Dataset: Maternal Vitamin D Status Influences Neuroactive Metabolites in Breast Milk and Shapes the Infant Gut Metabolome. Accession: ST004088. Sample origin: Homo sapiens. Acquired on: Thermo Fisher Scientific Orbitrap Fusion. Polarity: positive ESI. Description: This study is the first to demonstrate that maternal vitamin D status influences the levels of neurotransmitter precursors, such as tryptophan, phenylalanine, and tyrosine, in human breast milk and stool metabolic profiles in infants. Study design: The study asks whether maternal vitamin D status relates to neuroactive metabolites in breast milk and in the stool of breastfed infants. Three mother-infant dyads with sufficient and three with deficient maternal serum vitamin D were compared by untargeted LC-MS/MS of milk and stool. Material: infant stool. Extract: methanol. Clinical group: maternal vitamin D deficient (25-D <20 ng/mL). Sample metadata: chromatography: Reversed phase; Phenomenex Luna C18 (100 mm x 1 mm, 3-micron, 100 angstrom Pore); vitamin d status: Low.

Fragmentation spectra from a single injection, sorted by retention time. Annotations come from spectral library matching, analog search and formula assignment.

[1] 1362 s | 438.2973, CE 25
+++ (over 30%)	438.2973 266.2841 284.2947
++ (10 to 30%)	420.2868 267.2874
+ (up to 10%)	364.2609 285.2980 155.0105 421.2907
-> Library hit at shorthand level: LPE O-16:1 | C21H44NO6P | [M+H]+. Class: ether lysophosphatidylethanolamine.
Fragment ions: 155.0105 C3H8O5P+; 266.2841 C18H36N+ (loss of C3H9O6P); 284.2947 C18H38NO+ (loss of C3H7O5P); 364.2609 C18H39NO4P+ (loss of C3H6O2); 420.2868 C21H43NO5P+ (loss of H2O); 438.2973 C21H45NO6P+ (precursor)

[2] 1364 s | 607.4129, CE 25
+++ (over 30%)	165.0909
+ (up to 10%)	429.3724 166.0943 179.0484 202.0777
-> Not annotated.

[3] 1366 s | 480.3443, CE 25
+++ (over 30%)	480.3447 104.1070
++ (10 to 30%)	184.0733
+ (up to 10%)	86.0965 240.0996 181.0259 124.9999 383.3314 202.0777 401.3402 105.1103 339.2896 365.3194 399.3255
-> C24H51NO6P+; most likely C24H50NO6P as [M+H]+. No structure assigned. Likely class: Glycerophospholipids.
Fragment ions: 86.0965 C5H12N+; 104.1070 C5H14NO+; 124.9999 C2H6O4P+; 181.0259 C5H10O5P+; 184.0733 C5H15NO4P+; 240.0996 C8H19NO5P+; 339.2896 C21H39O3+ (loss of C3H12NO3P); 480.3447 C24H51NO6P+ (precursor)

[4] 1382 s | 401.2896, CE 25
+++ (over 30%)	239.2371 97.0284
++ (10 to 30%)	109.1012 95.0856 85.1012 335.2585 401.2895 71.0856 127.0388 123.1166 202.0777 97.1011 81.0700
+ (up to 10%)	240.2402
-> The ion is C22H41O6+.
Fragment ions: 71.0856 C5H11+; 81.0700 C6H9+; 85.1012 C6H13+; 95.0856 C7H11+; 97.0284 C5H5O2+; 97.1011 C7H13+; 109.1012 C8H13+; 123.1166 C9H15+; 127.0388 C6H7O3+; 239.2371 C16H31O+ (loss of C6H10O5); 335.2585 C21H35O3+ (loss of CH6O3); 401.2895 C22H41O6+ (precursor)

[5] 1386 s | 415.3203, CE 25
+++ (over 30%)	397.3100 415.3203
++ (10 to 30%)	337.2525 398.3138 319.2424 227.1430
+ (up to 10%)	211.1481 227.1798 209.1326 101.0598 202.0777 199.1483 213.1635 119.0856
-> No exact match. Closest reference: 12-Ketolithocholic acid, CC(CCC(=O)O)C1CCC2C3CCC4CC(O)CCC4(C)C3CC(=O)C12C ([M+H-H2O]+ 373.2737), shifted by +42.0470 (+C3H6). That gives C27H43O3+. Treat the relationship as a lead only.
Fragment ions: 119.0856 C9H11+; 199.1483 C15H19+; 211.1481 C16H19+; 213.1635 C16H21+; 227.1798 C17H23+ (loss of C10H20O3); 319.2424 C24H31+ (loss of C3H12O3); 337.2525 C24H33O+ (loss of C3H10O2); 397.3100 C27H41O2+ (loss of H2O); 415.3203 C27H43O3+ (precursor)

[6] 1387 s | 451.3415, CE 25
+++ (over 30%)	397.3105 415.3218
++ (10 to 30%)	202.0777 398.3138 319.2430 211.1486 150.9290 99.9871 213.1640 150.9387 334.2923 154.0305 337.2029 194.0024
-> The ion is C27H47O5+. Likely class: Steroids and steroid derivatives.
Possible structures (probability): CCCOC(=O)CCC(C)C1CCC2C3C(O)CC4CC(O)CCC4(C)C3CC(O)C12C as [M+H]+ (0.08); CCC1C(O)C2C(CC(O)C3(C)C(C(C)CC(C)C(=O)O)CCC23)C2(C)CCC(O)CC12 as [M+H]+ (0.05); 5alpha-cholestane-3beta,4beta,6beta,8,15beta,24-hexaol, CC(C)C(O)CCC(C)C1CC(O)C2C1(C)CCC1C3(C)CCC(O)C(O)C3C(O)CC12O as [M+H-H2O]+ (0.04); other (0.83)
Fragment ions: 211.1486 C16H19+; 213.1640 C16H21+; 319.2430 C24H31+ (loss of C3H16O5); 397.3105 C27H41O2+ (loss of 3 H2O); 415.3218 C27H43O3+ (loss of 2 H2O)

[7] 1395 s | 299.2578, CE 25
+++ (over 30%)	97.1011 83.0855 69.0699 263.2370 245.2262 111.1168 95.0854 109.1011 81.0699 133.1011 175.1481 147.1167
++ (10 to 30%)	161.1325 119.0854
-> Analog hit: FA 18:2 | [M+H]+ | delta +18.0106 | +H2O. Ion formula C18H35O3+. Reads as water added: a hydrated form, or a less dehydrated ion of the same compound. Treat the relationship as a lead only.
Fragment ions: 69.0699 C5H9+; 81.0699 C6H9+; 83.0855 C6H11+; 95.0854 C7H11+; 97.1011 C7H13+; 109.1011 C8H13+ (loss of C10H22O3); 111.1168 C8H15+ (loss of C10H20O3); 119.0854 C9H11+ (loss of C9H24O3); 133.1011 C10H13+ (loss of C8H22O3); 147.1167 C11H15+ (loss of C7H20O3); 161.1325 C12H17+ (loss of C6H18O3); 245.2262 C18H29+ (loss of 3 H2O); 263.2370 C18H31O+ (loss of 2 H2O)

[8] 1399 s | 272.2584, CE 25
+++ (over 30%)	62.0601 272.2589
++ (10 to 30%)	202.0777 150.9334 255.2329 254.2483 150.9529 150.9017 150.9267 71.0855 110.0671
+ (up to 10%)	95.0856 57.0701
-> N-acylethanolamine; NAE 14:0; C16H33NO2; [M+H]+.
Fragment ions: 57.0701 C4H9+; 62.0601 C2H8NO+; 71.0855 C5H11+; 95.0856 C7H11+ (loss of C9H23NO2); 254.2483 C16H32NO+ (loss of H2O); 272.2589 C16H34NO2+ (precursor)

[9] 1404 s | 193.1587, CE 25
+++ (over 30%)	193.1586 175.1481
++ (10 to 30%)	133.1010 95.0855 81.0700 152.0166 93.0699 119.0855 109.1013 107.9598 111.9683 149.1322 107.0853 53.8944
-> The ion is C13H21O+.
Fragment ions: 81.0700 C6H9+ (loss of C7H12O); 93.0699 C7H9+ (loss of C6H12O); 95.0855 C7H11+ (loss of C6H10O); 107.0853 C8H11+ (loss of C5H10O); 109.1013 C8H13+ (loss of C5H8O); 119.0855 C9H11+ (loss of C4H10O); 133.1010 C10H13+ (loss of C3H8O); 149.1322 C11H17+ (loss of C2H4O); 175.1481 C13H19+ (loss of H2O); 193.1586 C13H21O+ (precursor)

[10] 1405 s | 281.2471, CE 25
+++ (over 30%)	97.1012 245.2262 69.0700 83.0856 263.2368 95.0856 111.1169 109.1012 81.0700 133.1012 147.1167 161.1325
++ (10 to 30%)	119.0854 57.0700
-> The ion is C18H33O2+.
Fragment ions: 57.0700 C4H9+; 69.0700 C5H9+; 81.0700 C6H9+; 83.0856 C6H11+ (loss of C12H22O2); 95.0856 C7H11+ (loss of C11H22O2); 97.1012 C7H13+ (loss of C11H20O2); 109.1012 C8H13+ (loss of C10H20O2); 111.1169 C8H15+ (loss of C10H18O2); 119.0854 C9H11+ (loss of C9H22O2); 133.1012 C10H13+ (loss of C8H20O2); 147.1167 C11H15+ (loss of C7H18O2); 245.2262 C18H29+ (loss of 2 H2O); 263.2368 C18H31O+ (loss of H2O)

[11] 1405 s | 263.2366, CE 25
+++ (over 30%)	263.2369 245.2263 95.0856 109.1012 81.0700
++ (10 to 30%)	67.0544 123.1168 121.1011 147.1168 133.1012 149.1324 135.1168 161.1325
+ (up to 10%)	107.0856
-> The ion is C18H31O+. Likely class: Fatty Acyls.
Fragment ions: 67.0544 C5H7+ (loss of C13H24O); 81.0700 C6H9+ (loss of C12H22O); 95.0856 C7H11+ (loss of C11H20O); 107.0856 C8H11+ (loss of C10H20O); 109.1012 C8H13+ (loss of C10H18O); 121.1011 C9H13+ (loss of C9H18O); 123.1168 C9H15+ (loss of C9H16O); 133.1012 C10H13+ (loss of C8H18O); 135.1168 C10H15+ (loss of C8H16O); 147.1168 C11H15+ (loss of C7H16O); 149.1324 C11H17+ (loss of C7H14O); 161.1325 C12H17+ (loss of C6H14O); 245.2263 C18H29+ (loss of H2O); 263.2369 C18H31O+ (precursor)

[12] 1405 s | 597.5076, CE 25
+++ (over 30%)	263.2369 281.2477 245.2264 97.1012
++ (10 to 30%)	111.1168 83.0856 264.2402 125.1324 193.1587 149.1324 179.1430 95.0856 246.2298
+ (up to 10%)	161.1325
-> The ion is C36H69O6+. Likely class: Fatty Acyls.
Fragment ions: 83.0856 C6H11+; 95.0856 C7H11+; 97.1012 C7H13+; 111.1168 C8H15+; 125.1324 C9H17+; 149.1324 C11H17+; 161.1325 C12H17+; 179.1430 C12H19O+; 193.1587 C13H21O+; 245.2264 C18H29+; 263.2369 C18H31O+; 281.2477 C18H33O2+

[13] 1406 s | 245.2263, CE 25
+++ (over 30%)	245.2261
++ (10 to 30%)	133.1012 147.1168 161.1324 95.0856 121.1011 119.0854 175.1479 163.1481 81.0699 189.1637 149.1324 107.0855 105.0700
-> The ion is C18H29+. May be an in-source fragment of 10.
Fragment ions: 81.0699 C6H9+ (loss of C12H20); 95.0856 C7H11+ (loss of C11H18); 105.0700 C8H9+ (loss of C10H20); 107.0855 C8H11+ (loss of C10H18); 119.0854 C9H11+ (loss of C9H18); 121.1011 C9H13+ (loss of C9H16); 133.1012 C10H13+ (loss of C8H16); 147.1168 C11H15+ (loss of C7H14); 149.1324 C11H17+ (loss of C7H12); 161.1324 C12H17+ (loss of C6H12); 163.1481 C12H19+ (loss of C6H10); 175.1479 C13H19+ (loss of C5H10); 189.1637 C14H21+ (loss of C4H8); 245.2261 C18H29+ (precursor)

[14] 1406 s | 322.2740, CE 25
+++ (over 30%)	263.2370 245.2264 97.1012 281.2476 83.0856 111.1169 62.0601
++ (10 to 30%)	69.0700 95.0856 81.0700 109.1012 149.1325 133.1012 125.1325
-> The ion is C20H36NO2+.
Fragment ions: 62.0601 C2H8NO+; 69.0700 C5H9+; 81.0700 C6H9+; 83.0856 C6H11+; 95.0856 C7H11+; 97.1012 C7H13+; 109.1012 C8H13+; 111.1169 C8H15+; 125.1325 C9H17+ (loss of C11H19NO2); 133.1012 C10H13+ (loss of C10H23NO2); 149.1325 C11H17+ (loss of C9H19NO2); 245.2264 C18H29+ (loss of C2H7NO2); 263.2370 C18H31O+ (loss of C2H5NO); 281.2476 C18H33O2+ (loss of C2H3N)

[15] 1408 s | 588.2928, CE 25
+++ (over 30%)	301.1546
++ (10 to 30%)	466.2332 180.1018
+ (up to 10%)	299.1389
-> No annotation.

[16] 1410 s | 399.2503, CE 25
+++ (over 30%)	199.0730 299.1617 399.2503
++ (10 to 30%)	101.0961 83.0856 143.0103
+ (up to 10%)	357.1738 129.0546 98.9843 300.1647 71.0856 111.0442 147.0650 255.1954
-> Level 3: C18H39O7P | [M+H]+ | Tri(butoxyethyl)phosphate or isomer | CCCCOCCOP(=O)(OCCOCCCC)OCCOCCCC. Belongs to Organic acids and derivatives / Organic phosphoric acids and derivatives.
Fragment ions: 83.0856 C6H11+; 98.9843 H4O4P+; 101.0961 C6H13O+; 143.0103 C2H8O5P+; 199.0730 C6H16O5P+; 299.1617 C12H28O6P+ (loss of C6H12O); 399.2503 C18H40O7P+ (precursor)

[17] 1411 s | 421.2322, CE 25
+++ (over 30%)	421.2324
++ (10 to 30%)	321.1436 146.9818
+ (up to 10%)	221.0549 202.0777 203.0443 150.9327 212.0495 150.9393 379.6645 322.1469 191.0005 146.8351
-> [M+Na]+ of C18H39O7P: Tri(butoxyethyl)phosphate, CCCCOCCOP(=O)(OCCOCCCC)OCCOCCCC, or an isomer much like it. Likely class: Organic phosphoric acids and derivatives.
Possible structures for C18H39O7P [M+Na]+ (probability): Tri(butoxyethyl)phosphate, CCCCOCCOP(=O)(OCCOCCCC)OCCOCCCC (0.37); other (0.63)
Fragment ions: 146.9818 C2H5NaO4P+; 203.0443 C6H13NaO4P+; 221.0549 C6H15NaO5P+; 321.1436 C12H27NaO6P+ (loss of C6H12O); 421.2324 C18H39NaO7P+ (precursor)

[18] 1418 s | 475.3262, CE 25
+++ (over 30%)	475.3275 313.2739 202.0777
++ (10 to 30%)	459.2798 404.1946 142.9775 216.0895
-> No confident match or formula.

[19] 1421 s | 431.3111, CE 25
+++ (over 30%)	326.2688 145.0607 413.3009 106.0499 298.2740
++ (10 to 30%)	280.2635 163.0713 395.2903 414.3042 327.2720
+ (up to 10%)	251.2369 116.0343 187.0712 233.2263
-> C22H43N2O6+; most likely C22H42N2O6 as [M+H]+. No structure assigned. Likely class: Carboxylic acids and derivatives.
Possible structures for C22H42N2O6 [M+H]+ (probability): N-3-hydroxy-13-methyl-hexadecanoyl glycyl-serine, CC(C)CCCCCCCCCCCC(O)CC(=O)NCC(=O)NC(CO)C(=O)O (0.30); CCCCCCCCCCCCCCC(O)CC(=O)NCC(=O)NC(CO)C(=O)O (in silico) (0.03); CCCC(C)CCCCCCCCCC(O)CC(=O)NCC(=O)NC(CO)C(=O)O (0.03); other (0.64)
Fragment ions: 106.0499 C3H8NO3+; 116.0343 C4H6NO3+; 145.0607 C5H9N2O3+; 163.0713 C5H11N2O4+; 187.0712 C7H11N2O4+; 233.2263 C17H29+ (loss of C5H14N2O6); 251.2369 C17H31O+ (loss of C5H12N2O5); 280.2635 C18H34NO+ (loss of C4H9NO5); 298.2740 C18H36NO2+ (loss of C4H7NO4); 326.2688 C19H36NO3+ (loss of C3H7NO3); 395.2903 C22H39N2O4+ (loss of 2 H2O); 413.3009 C22H41N2O5+ (loss of H2O)

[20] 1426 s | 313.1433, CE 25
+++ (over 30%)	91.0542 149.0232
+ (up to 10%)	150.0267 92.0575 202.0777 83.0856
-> [M+H]+ of C19H20O4: Benzyl butyl phthalate, CCCCOC(=O)c1ccccc1C(=O)OCc1ccccc1, or an isomer much like it. Likely class: Benzene and substituted derivatives.
Possible structures for C19H20O4 [M+H]+ (probability): Benzyl butyl phthalate, CCCCOC(=O)c1ccccc1C(=O)OCc1ccccc1 (0.48); other (0.52)
Fragment ions: 91.0542 C7H7+; 149.0232 C8H5O3+ (loss of C11H16O)

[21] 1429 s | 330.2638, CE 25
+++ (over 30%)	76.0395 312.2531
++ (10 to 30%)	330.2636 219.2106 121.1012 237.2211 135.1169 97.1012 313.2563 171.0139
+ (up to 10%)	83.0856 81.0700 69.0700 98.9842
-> [M+H]+, C18H35NO4, O=C(O)CNC(=O)CC(O)CCCCCCCCCCCCC, 3-hydroxyhexadecanoyl glycine [level 2] Chain isomers are possible.
Fragment ions: 76.0395 C2H6NO2+; 81.0700 C6H9+; 83.0856 C6H11+; 97.1012 C7H13+; 121.1012 C9H13+; 135.1169 C10H15+ (loss of C8H21NO4); 219.2106 C16H27+ (loss of C2H9NO4); 237.2211 C16H29O+ (loss of C2H7NO3); 312.2531 C18H34NO3+ (loss of H2O); 330.2636 C18H36NO4+ (precursor)

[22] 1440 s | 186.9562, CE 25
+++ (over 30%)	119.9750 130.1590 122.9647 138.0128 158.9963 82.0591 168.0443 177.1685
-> Not annotated.

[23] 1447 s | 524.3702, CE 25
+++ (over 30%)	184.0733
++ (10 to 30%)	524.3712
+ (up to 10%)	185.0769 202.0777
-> The ion is C26H55NO7P+. Likely class: Glycerophospholipids.
Fragment ions: 184.0733 C5H15NO4P+; 524.3712 C26H55NO7P+ (precursor)

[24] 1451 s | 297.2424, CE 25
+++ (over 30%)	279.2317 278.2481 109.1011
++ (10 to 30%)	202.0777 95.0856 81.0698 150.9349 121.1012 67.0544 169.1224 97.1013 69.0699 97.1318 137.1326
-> The ion is C18H33O3+.
Fragment ions: 67.0544 C5H7+; 69.0699 C5H9+; 81.0698 C6H9+; 95.0856 C7H11+; 97.1013 C7H13+; 109.1011 C8H13+ (loss of C10H20O3); 121.1012 C9H13+ (loss of C9H20O3); 137.1326 C10H17+ (loss of C8H16O3); 169.1224 C10H17O2+ (loss of C8H16O); 279.2317 C18H31O2+ (loss of H2O)

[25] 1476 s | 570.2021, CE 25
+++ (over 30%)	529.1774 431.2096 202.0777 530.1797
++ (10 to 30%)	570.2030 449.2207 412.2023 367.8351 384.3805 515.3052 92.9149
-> No confident match or formula.

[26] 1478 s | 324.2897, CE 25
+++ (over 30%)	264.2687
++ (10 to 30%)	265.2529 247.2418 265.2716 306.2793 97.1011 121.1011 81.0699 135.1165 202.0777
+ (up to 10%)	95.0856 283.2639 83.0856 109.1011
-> The ion is C20H38NO2+. Likely class: Sphingolipids.
Fragment ions: 81.0699 C6H9+; 83.0856 C6H11+; 95.0856 C7H11+; 97.1011 C7H13+; 109.1011 C8H13+; 121.1011 C9H13+; 135.1165 C10H15+ (loss of C10H23NO2); 247.2418 C18H31+ (loss of C2H7NO2); 264.2687 C18H34N+ (loss of C2H4O2); 265.2529 C18H33O+ (loss of C2H5NO); 283.2639 C18H35O2+ (loss of C2H3N); 306.2793 C20H36NO+ (loss of H2O)

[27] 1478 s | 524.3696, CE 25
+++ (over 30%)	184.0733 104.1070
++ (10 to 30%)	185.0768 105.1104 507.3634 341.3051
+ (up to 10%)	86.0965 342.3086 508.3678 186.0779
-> LPC 18:0, C26H54NO7P, [M+H]+; lysophosphatidylcholine by its class-specific fragments.
Fragment ions: 86.0965 C5H12N+; 104.1070 C5H14NO+; 184.0733 C5H15NO4P+; 341.3051 C21H41O3+ (loss of C5H14NO4P)

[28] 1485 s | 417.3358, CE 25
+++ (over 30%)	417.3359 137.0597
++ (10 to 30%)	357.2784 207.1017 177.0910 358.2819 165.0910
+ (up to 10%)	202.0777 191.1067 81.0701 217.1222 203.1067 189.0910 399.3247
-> The ion is C27H45O3+.
Fragment ions: 81.0701 C6H9+; 137.0597 C8H9O2+; 165.0910 C10H13O2+; 177.0910 C11H13O2+; 189.0910 C12H13O2+; 191.1067 C12H15O2+; 203.1067 C13H15O2+; 207.1017 C12H15O3+; 217.1222 C14H17O2+; 357.2784 C24H37O2+ (loss of C3H8O); 399.3247 C27H43O2+ (loss of H2O); 417.3359 C27H45O3+ (precursor)

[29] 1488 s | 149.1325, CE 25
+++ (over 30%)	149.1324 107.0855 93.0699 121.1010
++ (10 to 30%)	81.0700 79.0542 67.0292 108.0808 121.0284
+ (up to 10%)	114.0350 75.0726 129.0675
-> The ion is C11H17+.
Possible structures for C11H18O [M+H-H2O]+ (probability): 2-(4-methylcyclohex-3-en-1-yl)but-3-en-2-ol, C=CC(C)(O)C1CC=C(C)CC1 (0.12); Nopol, CC1(C)C2CC=C(CCO)C1C2 (0.12); 2,5,5-trimethyl-6-methylidenebicyclo[2.2.1]heptan-2-ol, C=C1C2CC(CC2(C)O)C1(C)C (0.12); other (0.64)
Fragment ions: 79.0542 C6H7+ (loss of C5H10); 81.0700 C6H9+ (loss of C5H8); 93.0699 C7H9+ (loss of C4H8); 107.0855 C8H11+ (loss of C3H6); 121.1010 C9H13+ (loss of C2H4); 149.1324 C11H17+ (precursor)

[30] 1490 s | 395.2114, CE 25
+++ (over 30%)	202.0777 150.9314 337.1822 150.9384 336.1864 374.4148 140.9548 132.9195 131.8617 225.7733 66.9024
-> Unknown.

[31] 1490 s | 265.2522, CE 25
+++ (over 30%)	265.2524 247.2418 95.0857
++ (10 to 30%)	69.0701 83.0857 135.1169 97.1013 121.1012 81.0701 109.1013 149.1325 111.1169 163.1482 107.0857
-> The ion is C18H33O+. Likely class: Fatty Acyls.
Fragment ions: 69.0701 C5H9+ (loss of C13H24O); 81.0701 C6H9+ (loss of C12H24O); 83.0857 C6H11+ (loss of C12H22O); 95.0857 C7H11+ (loss of C11H22O); 97.1013 C7H13+ (loss of C11H20O); 107.0857 C8H11+ (loss of C10H22O); 109.1013 C8H13+ (loss of C10H20O); 111.1169 C8H15+ (loss of C10H18O); 121.1012 C9H13+ (loss of C9H20O); 135.1169 C10H15+ (loss of C8H18O); 149.1325 C11H17+ (loss of C7H16O); 163.1482 C12H19+ (loss of C6H14O); 247.2418 C18H31+ (loss of H2O); 265.2524 C18H33O+ (precursor)

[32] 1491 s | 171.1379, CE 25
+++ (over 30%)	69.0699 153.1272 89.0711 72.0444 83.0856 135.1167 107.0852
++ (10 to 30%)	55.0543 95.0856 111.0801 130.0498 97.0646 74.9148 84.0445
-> C10H19O2+; most likely C10H18O2 as [M+H]+. No structure assigned.
Possible structures for C10H18O2 [M+H]+ (probability): 3-hexenyl butyrate, CCC=CCCOC(=O)CCC (0.23); delta-Decalactone, CCCCCC1CCCC(=O)O1 (0.10); Citronellic acid, CC(C)=CCCC(C)CC(=O)O (0.06); 3Z-Hexenyl isobutyrate, CCC=CCCOC(=O)C(C)C (0.04); other (0.57)
Fragment ions: 55.0543 C4H7+ (loss of C6H12O2); 69.0699 C5H9+ (loss of C5H10O2); 83.0856 C6H11+ (loss of C4H8O2); 95.0856 C7H11+ (loss of C3H8O2); 97.0646 C6H9O+ (loss of C4H10O); 107.0852 C8H11+ (loss of C2H8O2); 111.0801 C7H11O+ (loss of C3H8O); 135.1167 C10H15+ (loss of 2 H2O); 153.1272 C10H17O+ (loss of H2O)

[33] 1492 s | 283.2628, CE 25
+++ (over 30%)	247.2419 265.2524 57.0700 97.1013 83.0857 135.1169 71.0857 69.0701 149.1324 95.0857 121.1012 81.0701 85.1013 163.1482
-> The ion is C18H35O2+.
Fragment ions: 57.0700 C4H9+; 69.0701 C5H9+; 71.0857 C5H11+; 81.0701 C6H9+; 83.0857 C6H11+; 85.1013 C6H13+ (loss of C12H22O2); 95.0857 C7H11+ (loss of C11H24O2); 97.1013 C7H13+ (loss of C11H22O2); 121.1012 C9H13+ (loss of C9H22O2); 135.1169 C10H15+ (loss of C8H20O2); 149.1324 C11H17+ (loss of C7H18O2); 247.2419 C18H31+ (loss of 2 H2O); 265.2524 C18H33O+ (loss of H2O)
